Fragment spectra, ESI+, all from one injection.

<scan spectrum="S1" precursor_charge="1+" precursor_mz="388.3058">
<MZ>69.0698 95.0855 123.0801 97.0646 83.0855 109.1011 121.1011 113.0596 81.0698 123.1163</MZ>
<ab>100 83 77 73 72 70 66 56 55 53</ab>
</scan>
C21H42NO5+; most likely C21H38O5 as [M+NH4]+. No structure assigned. Retention time: 3.1 min. CE 32.
Peaks: 69.0698 C5H9+; 81.0698 C6H9+; 83.0855 C6H11+; 95.0855 C7H11+; 97.0646 C6H9O+; 109.1011 C8H13+; 113.0596 C6H9O2+

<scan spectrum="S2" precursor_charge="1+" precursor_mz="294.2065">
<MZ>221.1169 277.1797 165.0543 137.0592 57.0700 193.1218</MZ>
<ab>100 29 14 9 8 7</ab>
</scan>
Ion formula C17H28NO3+; adduct and structure open. Retention time: 3.0 min. CE 32.
Peaks: 57.0700 C4H9+; 137.0592 C8H9O2+ (C9H19NO lost); 165.0543 C9H9O3+ (C8H19N lost); 193.1218 C12H17O2+ (C5H11NO lost); 221.1169 C13H17O3+ (C4H11N lost); 277.1797 C17H25O3+ (NH3 lost)

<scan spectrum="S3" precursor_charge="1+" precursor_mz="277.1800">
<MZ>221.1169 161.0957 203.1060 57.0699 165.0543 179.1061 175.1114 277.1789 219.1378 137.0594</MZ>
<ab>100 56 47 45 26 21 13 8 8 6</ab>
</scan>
Ion formula C17H25O3+; adduct and structure open. Retention time: 3.4 min. CE 32.
Peaks: 57.0699 C4H9+; 137.0594 C8H9O2+ (C9H16O lost); 161.0957 C11H13O+ (C6H12O2 lost); 165.0543 C9H9O3+ (C8H16 lost); 175.1114 C12H15O+ (C5H10O2 lost); 179.1061 C11H15O2+ (C6H10O lost); 203.1060 C13H15O2+ (C4H10O lost); 219.1378 C14H19O2+ (C3H6O lost); 221.1169 C13H17O3+ (C4H8 lost); 277.1789 C17H25O3+ (precursor)

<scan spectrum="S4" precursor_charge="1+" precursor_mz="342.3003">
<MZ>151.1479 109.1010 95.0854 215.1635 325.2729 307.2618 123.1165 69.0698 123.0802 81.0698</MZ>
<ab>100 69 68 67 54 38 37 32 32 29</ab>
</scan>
C20H40NO3+; most likely C20H36O3 as [M+NH4]+. No structure assigned. Retention time: 3.0 min. CE 32.
Peaks: 69.0698 C5H9+; 81.0698 C6H9+; 95.0854 C7H11+; 109.1010 C8H13+; 151.1479 C11H19+ (C9H21NO3 lost); 215.1635 C12H23O3+ (C8H17N lost); 307.2618 C20H35O2+ (H2O + NH3 lost); 325.2729 C20H37O3+ (NH3 lost)

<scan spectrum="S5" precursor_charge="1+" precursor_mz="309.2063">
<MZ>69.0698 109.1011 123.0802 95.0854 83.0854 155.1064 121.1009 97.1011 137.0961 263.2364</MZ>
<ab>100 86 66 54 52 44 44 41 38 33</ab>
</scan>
Ion formula C18H29O4+; adduct and structure open. Retention time: 3.1 min. CE 32.
Peaks: 69.0698 C5H9+; 83.0854 C6H11+; 95.0854 C7H11+; 97.1011 C7H13+; 109.1011 C8H13+; 137.0961 C9H13O+ (C9H16O3 lost); 155.1064 C9H15O2+ (C9H14O2 lost)

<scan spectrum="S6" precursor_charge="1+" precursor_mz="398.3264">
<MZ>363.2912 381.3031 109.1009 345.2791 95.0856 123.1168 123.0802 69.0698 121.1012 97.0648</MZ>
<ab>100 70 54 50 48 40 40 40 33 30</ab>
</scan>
C23H44NO4+; most likely C23H40O4 as [M+NH4]+. No structure assigned. Retention time: 3.2 min. CE 32.
Peaks: 69.0698 C5H9+; 95.0856 C7H11+; 97.0648 C6H9O+; 109.1009 C8H13+; 345.2791 C23H37O2+ (2 H2O + NH3 lost); 363.2912 C23H39O3+ (H2O + NH3 lost)

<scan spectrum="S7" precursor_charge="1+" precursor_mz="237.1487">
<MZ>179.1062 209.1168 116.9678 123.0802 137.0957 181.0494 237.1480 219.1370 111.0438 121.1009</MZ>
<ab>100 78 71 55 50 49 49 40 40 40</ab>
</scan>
Ion formula C14H21O3+; adduct and structure open. Retention time: 2.9 min. CE 32.
Peaks: 111.0438 C6H7O2+ (C8H14O lost); 137.0957 C9H13O+ (C5H8O2 lost); 179.1062 C11H15O2+ (C3H6O lost); 209.1168 C12H17O3+ (C2H4 lost); 219.1370 C14H19O2+ (H2O lost); 237.1480 C14H21O3+ (precursor)
Ranked candidates for C14H20O3 [M+H]+: 0.23 CC(=O)C=C(C)C12OOC(C=C1C)CC2(C)C; 0.77 none of these

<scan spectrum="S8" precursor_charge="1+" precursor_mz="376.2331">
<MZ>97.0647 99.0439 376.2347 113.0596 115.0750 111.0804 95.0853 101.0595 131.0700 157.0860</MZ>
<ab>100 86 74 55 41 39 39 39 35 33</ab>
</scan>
Ion formula C18H34NO7+; adduct and structure open. Retention time: 3.0 min. CE 32.
Peaks: 95.0853 C7H11+; 97.0647 C6H9O+; 99.0439 C5H7O2+; 101.0595 C5H9O2+; 111.0804 C7H11O+; 113.0596 C6H9O2+; 115.0750 C6H11O2+; 131.0700 C6H11O3+; 157.0860 C8H13O3+; 376.2347 C18H34NO7+ (precursor)

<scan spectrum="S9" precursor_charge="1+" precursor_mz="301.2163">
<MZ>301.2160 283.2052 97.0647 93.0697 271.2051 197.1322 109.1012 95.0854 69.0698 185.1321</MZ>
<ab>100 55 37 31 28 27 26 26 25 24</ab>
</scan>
Ion formula C20H29O2+; adduct and structure open. Retention time: 2.8 min. CE 32.
Peaks: 69.0698 C5H9+; 93.0697 C7H9+; 95.0854 C7H11+; 97.0647 C6H9O+; 109.1012 C8H13+ (C12H16O2 lost); 185.1321 C14H17+ (C6H12O2 lost); 197.1322 C15H17+ (C5H12O2 lost); 271.2051 C19H27O+ (CH2O lost); 283.2052 C20H27O+ (H2O lost); 301.2160 C20H29O2+ (precursor)
Ranked candidates for C20H28O2 [M+H]+: 0.37 4-oxoretinol, CC(C=CC1=C(C)C(=O)CCC1(C)C)=CC=CC(C)=CCO; 0.26 CC(C=CC=C(C)C=CC1=C(C)CCCC1(C)CO)=CC=O; 0.05 11-cis-3-hydroxyretinal, CC(C=CC=C(C)C=CC1=C(C)CC(O)CC1(C)C)=CC=O; 0.04 CC(C=CC1=C(C)CCC(=O)C1(C)C)=CC=CC(C)=CCO (in silico); 0.28 none of these

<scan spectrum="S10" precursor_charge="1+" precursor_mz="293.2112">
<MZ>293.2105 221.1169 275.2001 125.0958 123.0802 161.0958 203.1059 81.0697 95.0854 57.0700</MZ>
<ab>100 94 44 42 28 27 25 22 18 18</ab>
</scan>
Ion formula C18H29O3+; adduct and structure open. Retention time: 3.3 min. CE 32.
Peaks: 57.0700 C4H9+; 81.0697 C6H9+; 95.0854 C7H11+ (C11H18O3 lost); 125.0958 C8H13O+ (C10H16O2 lost); 161.0958 C11H13O+ (C7H16O2 lost); 221.1169 C13H17O3+ (C5H12 lost); 275.2001 C18H27O2+ (H2O lost); 293.2105 C18H29O3+ (precursor)

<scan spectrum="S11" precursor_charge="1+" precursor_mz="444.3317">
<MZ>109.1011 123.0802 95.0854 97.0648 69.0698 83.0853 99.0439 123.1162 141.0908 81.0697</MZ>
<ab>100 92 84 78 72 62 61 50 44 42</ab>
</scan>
C24H46NO6+; most likely C24H42O6 as [M+NH4]+. No structure assigned. Retention time: 3.3 min. CE 32.
Peaks: 69.0698 C5H9+; 81.0697 C6H9+; 83.0853 C6H11+; 95.0854 C7H11+; 97.0648 C6H9O+; 99.0439 C5H7O2+; 109.1011 C8H13+; 141.0908 C8H13O2+

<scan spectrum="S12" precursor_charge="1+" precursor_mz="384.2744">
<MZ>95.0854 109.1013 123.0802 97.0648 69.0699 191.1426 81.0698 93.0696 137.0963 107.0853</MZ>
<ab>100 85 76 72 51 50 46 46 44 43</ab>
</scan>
C21H38NO5+; most likely C21H34O5 as [M+NH4]+. No structure assigned. Retention time: 3.2 min. CE 32.
Peaks: 69.0699 C5H9+; 81.0698 C6H9+; 93.0696 C7H9+; 95.0854 C7H11+; 97.0648 C6H9O+; 107.0853 C8H11+; 109.1013 C8H13+; 137.0963 C9H13O+; 191.1426 C13H19O+ (C8H19NO4 lost)

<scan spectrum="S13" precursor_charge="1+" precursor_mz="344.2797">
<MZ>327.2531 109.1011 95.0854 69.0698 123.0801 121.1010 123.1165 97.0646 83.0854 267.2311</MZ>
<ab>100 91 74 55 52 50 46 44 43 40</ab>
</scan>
C19H38NO4+; most likely C19H34O4 as [M+NH4]+. No structure assigned. Retention time: 3.1 min. CE 32.
Peaks: 69.0698 C5H9+; 83.0854 C6H11+; 95.0854 C7H11+; 97.0646 C6H9O+; 109.1011 C8H13+; 267.2311 C17H31O2+ (C2H7NO2 lost); 327.2531 C19H35O4+ (NH3 lost)

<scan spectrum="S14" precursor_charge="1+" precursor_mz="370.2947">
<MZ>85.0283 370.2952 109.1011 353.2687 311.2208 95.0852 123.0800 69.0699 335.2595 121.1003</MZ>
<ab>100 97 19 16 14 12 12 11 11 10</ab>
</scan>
Level 3: CAR 14:1 | C21H39NO4 | [M+H]+. Retention time: 3.4 min. CE 32.
Peaks: 69.0699 C5H9+; 85.0283 C4H5O2+; 95.0852 C7H11+; 109.1011 C8H13+; 311.2208 C18H31O4+ (C3H9N lost); 335.2595 C21H35O3+ (H2O + NH3 lost); 353.2687 C21H37O4+ (NH3 lost); 370.2952 C21H40NO4+ (precursor)

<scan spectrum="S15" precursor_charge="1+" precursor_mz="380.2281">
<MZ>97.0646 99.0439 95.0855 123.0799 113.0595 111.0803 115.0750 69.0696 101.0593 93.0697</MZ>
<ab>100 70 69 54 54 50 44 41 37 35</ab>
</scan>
C17H34NO8+; most likely C17H30O8 as [M+NH4]+. No structure assigned. Retention time: 3.0 min. CE 32.
Peaks: 69.0696 C5H9+; 93.0697 C7H9+; 95.0855 C7H11+; 97.0646 C6H9O+; 99.0439 C5H7O2+; 101.0593 C5H9O2+; 111.0803 C7H11O+; 113.0595 C6H9O2+; 115.0750 C6H11O2+

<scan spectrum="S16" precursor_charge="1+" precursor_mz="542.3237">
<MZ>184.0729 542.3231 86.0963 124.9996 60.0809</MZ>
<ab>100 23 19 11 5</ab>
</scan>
[M+H]+ of LPC 20:5, C28H48NO7P (rule-based lipid annotation). Double-bond position and branching are not determined. Retention time: 3.2 min. CE 32.
Peaks: 60.0809 C3H10N+; 86.0963 C5H12N+; 124.9996 C2H6O4P+; 184.0729 C5H15NO4P+; 542.3231 C28H49NO7P+ (precursor)

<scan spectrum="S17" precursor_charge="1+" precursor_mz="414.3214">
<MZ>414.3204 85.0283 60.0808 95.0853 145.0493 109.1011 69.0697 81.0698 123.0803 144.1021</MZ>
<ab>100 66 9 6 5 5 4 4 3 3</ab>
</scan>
[M+H]+ of CAR 16:1;O, C23H43NO5 (rule-based lipid annotation). Only the carbons, unsaturation and extra oxygens of the chain are known. Retention time: 3.0 min. CE 32.
Peaks: 60.0808 C3H10N+; 69.0697 C5H9+; 81.0698 C6H9+; 85.0283 C4H5O2+; 95.0853 C7H11+; 109.1011 C8H13+; 144.1021 C7H14NO2+; 145.0493 C6H9O4+; 414.3204 C23H44NO5+ (precursor)

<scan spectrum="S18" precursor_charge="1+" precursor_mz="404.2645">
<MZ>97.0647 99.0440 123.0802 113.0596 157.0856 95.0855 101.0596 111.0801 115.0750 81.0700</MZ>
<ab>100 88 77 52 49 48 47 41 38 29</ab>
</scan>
C20H38NO7+; most likely C20H34O7 as [M+NH4]+. No structure assigned. Retention time: 2.9 min. CE 32.
Peaks: 81.0700 C6H9+; 95.0855 C7H11+; 97.0647 C6H9O+; 99.0440 C5H7O2+; 101.0596 C5H9O2+; 111.0801 C7H11O+; 113.0596 C6H9O2+; 115.0750 C6H11O2+; 157.0856 C8H13O3+

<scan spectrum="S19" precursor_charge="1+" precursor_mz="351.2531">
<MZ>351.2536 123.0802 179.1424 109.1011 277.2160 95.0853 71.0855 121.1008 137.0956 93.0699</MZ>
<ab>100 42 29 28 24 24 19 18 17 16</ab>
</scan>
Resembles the [M+H]+ spectrum of FA 18:3;O (m/z 295.2268); the precursor differs by +C3H4O. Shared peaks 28, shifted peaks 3. That gives C21H34O4 ([M+H]+). The formula is firmer than the structure. Retention time: 3.1 min. CE 32.
Peaks: 71.0855 C5H11+; 93.0699 C7H9+; 95.0853 C7H11+; 109.1011 C8H13+; 137.0956 C9H13O+; 179.1424 C12H19O+ (C9H16O3 lost); 277.2160 C18H29O2+ (C3H6O2 lost); 351.2536 C21H35O4+ (precursor)

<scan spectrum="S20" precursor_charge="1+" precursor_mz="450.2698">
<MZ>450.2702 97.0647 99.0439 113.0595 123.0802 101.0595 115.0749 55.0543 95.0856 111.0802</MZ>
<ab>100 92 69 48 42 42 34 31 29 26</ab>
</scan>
C21H40NO9+; most likely C21H36O9 as [M+NH4]+. No structure assigned. Retention time: 2.7 min. CE 32.
Peaks: 55.0543 C4H7+; 95.0856 C7H11+; 97.0647 C6H9O+; 99.0439 C5H7O2+; 101.0595 C5H9O2+; 111.0802 C7H11O+; 113.0595 C6H9O2+; 115.0749 C6H11O2+; 450.2702 C21H40NO9+ (precursor)

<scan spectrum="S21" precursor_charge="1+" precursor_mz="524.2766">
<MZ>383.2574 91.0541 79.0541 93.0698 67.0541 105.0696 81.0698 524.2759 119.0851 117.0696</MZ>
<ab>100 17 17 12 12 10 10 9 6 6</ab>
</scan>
Best formula C27H42NO7P as [M+H]+; not identified further. Retention time: 3.3 min. CE 32.
Peaks: 67.0541 C5H7+; 79.0541 C6H7+; 81.0698 C6H9+; 91.0541 C7H7+; 93.0698 C7H9+; 105.0696 C8H9+; 117.0696 C9H9+; 119.0851 C9H11+; 383.2574 C25H35O3+ (C2H8NO4P lost); 524.2759 C27H43NO7P+ (precursor)

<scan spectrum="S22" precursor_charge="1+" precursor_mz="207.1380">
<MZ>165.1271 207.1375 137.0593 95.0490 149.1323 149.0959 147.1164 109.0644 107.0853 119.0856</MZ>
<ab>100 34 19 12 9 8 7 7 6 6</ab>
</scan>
Ion formula C13H19O2+; adduct and structure open. Retention time: 2.9 min. CE 32.
Peaks: 95.0490 C6H7O+ (C7H12O lost); 107.0853 C8H11+ (C5H8O2 lost); 109.0644 C7H9O+ (C6H10O lost); 119.0856 C9H11+ (C4H8O2 lost); 137.0593 C8H9O2+ (C5H10 lost); 147.1164 C11H15+ (C2H4O2 lost); 149.0959 C10H13O+ (C3H6O lost); 149.1323 C11H17+ (C2H2O2 lost); 165.1271 C11H17O+ (C2H2O lost); 207.1375 C13H19O2+ (precursor)

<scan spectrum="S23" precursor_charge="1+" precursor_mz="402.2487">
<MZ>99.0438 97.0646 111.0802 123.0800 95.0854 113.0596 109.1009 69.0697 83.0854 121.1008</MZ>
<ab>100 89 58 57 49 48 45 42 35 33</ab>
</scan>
Ion formula probably C20H36NO7+. Retention time: 3.3 min. CE 32.
Peaks: 69.0697 C5H9+; 83.0854 C6H11+; 95.0854 C7H11+; 97.0646 C6H9O+; 99.0438 C5H7O2+; 109.1009 C8H13+; 111.0802 C7H11O+; 113.0596 C6H9O2+

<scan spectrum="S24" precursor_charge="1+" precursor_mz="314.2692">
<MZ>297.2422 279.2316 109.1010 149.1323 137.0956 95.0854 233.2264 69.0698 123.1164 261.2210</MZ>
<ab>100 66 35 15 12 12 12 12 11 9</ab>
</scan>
C18H36NO3+; most likely C18H32O3 as [M+NH4]+. No structure assigned. Retention time: 3.1 min. CE 32.
Peaks: 69.0698 C5H9+; 95.0854 C7H11+; 109.1010 C8H13+; 137.0956 C9H13O+ (C9H23NO2 lost); 149.1323 C11H17+ (C7H19NO3 lost); 233.2264 C17H29+ (CH7NO3 lost); 261.2210 C18H29O+ (2 H2O + NH3 lost); 279.2316 C18H31O2+ (H2O + NH3 lost); 297.2422 C18H33O3+ (NH3 lost)

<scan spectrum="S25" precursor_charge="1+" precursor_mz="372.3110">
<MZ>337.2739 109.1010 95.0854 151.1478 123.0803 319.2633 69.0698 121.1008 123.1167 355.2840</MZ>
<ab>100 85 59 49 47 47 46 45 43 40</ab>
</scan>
C21H42NO4+; most likely C21H38O4 as [M+NH4]+. No structure assigned. Retention time: 3.1 min. CE 32.
Peaks: 69.0698 C5H9+; 95.0854 C7H11+; 109.1010 C8H13+; 151.1478 C11H19+; 319.2633 C21H35O2+ (2 H2O + NH3 lost); 337.2739 C21H37O3+ (H2O + NH3 lost); 355.2840 C21H39O4+ (NH3 lost)

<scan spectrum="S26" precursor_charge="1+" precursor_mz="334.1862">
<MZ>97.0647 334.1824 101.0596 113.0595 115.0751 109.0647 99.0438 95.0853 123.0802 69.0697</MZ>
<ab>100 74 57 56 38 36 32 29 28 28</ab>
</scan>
No annotation. Retention time: 3.0 min. CE 32.

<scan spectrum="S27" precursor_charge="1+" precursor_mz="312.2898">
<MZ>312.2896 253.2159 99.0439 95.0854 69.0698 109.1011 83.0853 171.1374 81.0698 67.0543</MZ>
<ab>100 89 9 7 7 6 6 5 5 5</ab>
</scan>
C19H38NO2+; most likely C19H38NO2 as [M]+. No structure assigned. Retention time: 3.2 min. CE 32.
Peaks: 67.0543 C5H7+; 69.0698 C5H9+; 81.0698 C6H9+; 83.0853 C6H11+; 95.0854 C7H11+; 99.0439 C5H7O2+; 109.1011 C8H13+; 171.1374 C10H19O2+ (C9H19N lost); 253.2159 C16H29O2+ (C3H9N lost); 312.2896 C19H38NO2+ (precursor)

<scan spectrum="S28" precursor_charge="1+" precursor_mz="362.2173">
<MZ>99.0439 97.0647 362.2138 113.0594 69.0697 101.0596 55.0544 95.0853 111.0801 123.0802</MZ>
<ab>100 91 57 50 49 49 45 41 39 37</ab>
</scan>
Unknown. Retention time: 2.7 min. CE 32.

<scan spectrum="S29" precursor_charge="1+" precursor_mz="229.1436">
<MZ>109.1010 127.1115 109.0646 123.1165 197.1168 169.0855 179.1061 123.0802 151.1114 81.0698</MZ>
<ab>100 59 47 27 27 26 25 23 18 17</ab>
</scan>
C12H21O4+; most likely C12H20O4 as [M+H]+. No structure assigned. Retention time: 2.8 min. CE 32.
Peaks: 81.0698 C6H9+ (C6H12O4 lost); 109.0646 C7H9O+ (C5H12O3 lost); 109.1010 C8H13+ (C4H8O4 lost); 127.1115 C8H15O+ (C4H6O3 lost); 151.1114 C10H15O+ (C2H6O3 lost); 169.0855 C9H13O3+ (C3H8O lost); 179.1061 C11H15O2+ (CH6O2 lost); 197.1168 C11H17O3+ (CH4O lost)

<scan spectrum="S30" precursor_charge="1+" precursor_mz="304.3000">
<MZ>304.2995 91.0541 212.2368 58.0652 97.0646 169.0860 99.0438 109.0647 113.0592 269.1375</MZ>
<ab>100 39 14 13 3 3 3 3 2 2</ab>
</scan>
Ion formula C21H38N+; adduct and structure open. Class: Benzene and substituted derivatives. Retention time: 3.2 min. CE 32.
Peaks: 58.0652 C3H8N+; 91.0541 C7H7+; 212.2368 C14H30N+ (C7H8 lost); 304.2995 C21H38N+ (precursor)

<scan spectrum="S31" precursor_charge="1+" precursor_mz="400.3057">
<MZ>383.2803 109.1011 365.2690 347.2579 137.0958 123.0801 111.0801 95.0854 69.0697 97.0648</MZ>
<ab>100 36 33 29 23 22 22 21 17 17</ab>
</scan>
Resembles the [M+NH4]+ spectrum of Isomuronic acid (CC(=O)CCCCCCCCCCCCCC1OC(=O)C(C)=C1C(=O)O, m/z 384.2744); the precursor differs by +CH4. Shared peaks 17, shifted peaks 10. Ion C22H42NO5+, neutral C22H38O5. The link is tentative. Retention time: 2.8 min. CE 32.
Peaks: 69.0697 C5H9+; 95.0854 C7H11+; 109.1011 C8H13+; 137.0958 C9H13O+; 347.2579 C22H35O3+ (2 H2O + NH3 lost); 365.2690 C22H37O4+ (H2O + NH3 lost); 383.2803 C22H39O5+ (NH3 lost)

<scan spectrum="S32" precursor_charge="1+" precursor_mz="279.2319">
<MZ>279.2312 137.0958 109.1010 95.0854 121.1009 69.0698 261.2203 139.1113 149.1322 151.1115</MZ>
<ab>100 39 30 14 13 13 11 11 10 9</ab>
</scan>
Ion formula C18H31O2+; adduct and structure open. Retention time: 3.0 min. CE 32.
Peaks: 69.0698 C5H9+; 95.0854 C7H11+ (C11H20O2 lost); 109.1010 C8H13+ (C10H18O2 lost); 137.0958 C9H13O+ (C9H18O lost); 139.1113 C9H15O+ (C9H16O lost); 149.1322 C11H17+ (C7H14O2 lost); 151.1115 C10H15O+ (C8H16O lost); 261.2203 C18H29O+ (H2O lost); 279.2312 C18H31O2+ (precursor)

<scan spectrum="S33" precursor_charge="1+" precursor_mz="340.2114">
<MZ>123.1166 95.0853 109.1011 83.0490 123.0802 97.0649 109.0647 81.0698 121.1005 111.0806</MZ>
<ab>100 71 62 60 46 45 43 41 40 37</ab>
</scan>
Ion formula C18H30NO5+; adduct and structure open. Retention time: 2.7 min. CE 32.
Peaks: 81.0698 C6H9+; 83.0490 C5H7O+; 95.0853 C7H11+; 97.0649 C6H9O+; 109.0647 C7H9O+; 109.1011 C8H13+; 111.0806 C7H11O+

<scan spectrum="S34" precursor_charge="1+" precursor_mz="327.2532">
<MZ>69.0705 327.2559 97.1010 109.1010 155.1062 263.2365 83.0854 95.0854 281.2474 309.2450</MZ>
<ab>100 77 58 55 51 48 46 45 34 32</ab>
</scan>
Formula C19H34O4, ion [M+H]+. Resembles Nephromopsic acid (CCCCCCCCCCCCCC1OC(=O)C(C)C1C(=O)O) but not peak for peak; possibly an isomer. Could also be Neodihydroprotolichesterinic acid. Retention time: 3.2 min. CE 32.
Peaks: 69.0705 C5H9+; 83.0854 C6H11+; 95.0854 C7H11+; 97.1010 C7H13+; 109.1010 C8H13+; 263.2365 C18H31O+ (CH2O2 + H2O lost); 281.2474 C18H33O2+ (CH2O2 lost); 327.2559 C19H35O4+ (precursor)

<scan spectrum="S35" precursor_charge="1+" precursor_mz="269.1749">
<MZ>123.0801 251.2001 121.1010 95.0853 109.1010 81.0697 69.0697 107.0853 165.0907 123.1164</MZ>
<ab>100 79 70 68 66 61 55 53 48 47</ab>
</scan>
Ion formula C15H25O4+; adduct and structure open. Retention time: 3.2 min. CE 32.
Peaks: 69.0697 C5H9+; 81.0697 C6H9+ (C9H16O4 lost); 95.0853 C7H11+ (C8H14O4 lost); 107.0853 C8H11+ (C7H14O4 lost); 109.1010 C8H13+ (C7H12O4 lost); 165.0907 C10H13O2+ (C5H12O2 lost)

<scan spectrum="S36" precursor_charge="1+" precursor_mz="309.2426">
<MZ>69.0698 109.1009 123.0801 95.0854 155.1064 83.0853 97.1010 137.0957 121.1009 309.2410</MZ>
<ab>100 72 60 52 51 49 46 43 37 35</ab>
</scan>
Ion formula C19H33O3+; adduct and structure open. Retention time: 3.1 min. CE 32.
Peaks: 69.0698 C5H9+; 83.0853 C6H11+; 95.0854 C7H11+; 97.1010 C7H13+; 109.1009 C8H13+; 137.0957 C9H13O+ (C10H20O2 lost); 155.1064 C9H15O2+ (C10H18O lost); 309.2410 C19H33O3+ (precursor)

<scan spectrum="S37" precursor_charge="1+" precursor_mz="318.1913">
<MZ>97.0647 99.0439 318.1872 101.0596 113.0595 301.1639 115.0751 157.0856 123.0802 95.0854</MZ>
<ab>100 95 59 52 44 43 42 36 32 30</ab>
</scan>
Not annotated. Retention time: 3.2 min. CE 32.

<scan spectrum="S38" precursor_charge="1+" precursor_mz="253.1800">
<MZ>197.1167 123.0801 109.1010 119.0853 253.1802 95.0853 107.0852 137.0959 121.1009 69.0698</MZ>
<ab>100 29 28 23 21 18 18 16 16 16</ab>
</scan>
C15H25O3+; most likely C15H24O3 as [M+H]+. No structure assigned. Retention time: 3.0 min. CE 32.
Peaks: 69.0698 C5H9+ (C10H16O3 lost); 95.0853 C7H11+ (C8H14O3 lost); 107.0852 C8H11+ (C7H14O3 lost); 109.1010 C8H13+ (C7H12O3 lost); 119.0853 C9H11+ (C6H14O3 lost); 137.0959 C9H13O+ (C6H12O2 lost); 197.1167 C11H17O3+ (C4H8 lost); 253.1802 C15H25O3+ (precursor)

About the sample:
Organism: Mus musculus
Acquired on: Thermo Q Exactive HF hybrid Orbitrap
This injection: medium: standard chow diet; material: liver
Data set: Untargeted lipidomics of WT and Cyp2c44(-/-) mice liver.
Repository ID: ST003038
